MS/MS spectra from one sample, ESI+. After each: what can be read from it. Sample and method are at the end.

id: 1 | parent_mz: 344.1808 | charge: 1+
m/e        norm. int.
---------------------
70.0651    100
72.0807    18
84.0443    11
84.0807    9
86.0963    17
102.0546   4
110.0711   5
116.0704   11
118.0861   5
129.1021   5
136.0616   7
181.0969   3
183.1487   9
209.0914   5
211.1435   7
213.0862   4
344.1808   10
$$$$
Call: Likely formula C15H25N3O6 ([M+H]+, ion C15H26N3O6+). Class: Carboxylic acids and derivatives. Retention time: 0.8 min.
Candidates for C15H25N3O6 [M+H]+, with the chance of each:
  Glu-Val-Pro, CC(C)C(NC(=O)C(N)CCC(=O)O)C(=O)N1CCCC1C(=O)O: 51%
  Val-Glu-Pro, CC(C)C(N)C(=O)NC(CCC(=O)O)C(=O)N1CCCC1C(=O)O: 4%
  Pro-Glu-Val, CC(C)C(NC(=O)C(CCC(=O)O)NC(=O)C1CCCN1)C(=O)O: 4%
  none of these: 41%
Peak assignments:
  344.1808: C15H26N3O6+ (precursor)
  211.1435: C11H19N2O2+
  209.0914: C10H13N2O3+
  183.1487: C10H19N2O+
  129.1021: C6H13N2O+
  118.0861: C5H12NO2+
  116.0704: C5H10NO2+
  110.0711: C5H8N3+
  102.0546: C4H8NO2+
  86.0963: C5H12N+
  84.0807: C5H10N+
  84.0443: C4H6NO+
  72.0807: C4H10N+
  70.0651: C4H8N+

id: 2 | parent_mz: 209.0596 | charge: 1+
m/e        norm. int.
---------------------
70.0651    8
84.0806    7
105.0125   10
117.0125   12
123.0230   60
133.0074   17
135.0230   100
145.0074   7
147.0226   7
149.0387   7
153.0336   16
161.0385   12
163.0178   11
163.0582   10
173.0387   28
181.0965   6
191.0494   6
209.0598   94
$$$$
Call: The ion is best explained as C14H9O2+. Retention time: 1.1 min.

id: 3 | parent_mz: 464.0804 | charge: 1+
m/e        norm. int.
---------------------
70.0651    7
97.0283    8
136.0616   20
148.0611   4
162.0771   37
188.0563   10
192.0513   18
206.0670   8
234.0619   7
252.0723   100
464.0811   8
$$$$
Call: [M+H]+ of 2-[[9-[(2S,3S,4R,5R)-3,4-dihydroxy-5-(phosphonooxymethyl)oxolan-2-yl]purin-6-yl]amino]butanedioic acid (C14H18N5O11P); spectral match. c1nc2c(NC(CC(=O)O)C(=O)O)ncnc2n1C1OC(COP(=O)(O)O)C(O)C1O. Class: Nucleosides, nucleotides, and analogues / Purine nucleotides. Retention time: 0.8 min.
Peak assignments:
  464.0811: C14H19N5O11P+ (precursor)
  252.0723: C9H10N5O4+ (piece *n1cnc2c(NC(CC(=O)O)C(=O)O)ncnc21)
  234.0619: C9H8N5O3+
  206.0670: C8H8N5O2+
  192.0513: C7H6N5O2+
  188.0563: C8H6N5O+
  162.0771: C7H8N5+
  136.0616: C5H6N5+ protonated adenine
  97.0283: C5H5O2+

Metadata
Sample origin: Mus musculus
Mass spectrometer: Q Exactive
Material: stomach tissue
Time: 12 days
Stomach position: left
Health: uninfected
Method: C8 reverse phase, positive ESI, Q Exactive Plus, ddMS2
Data set: Mice GIMap Stomach Positive
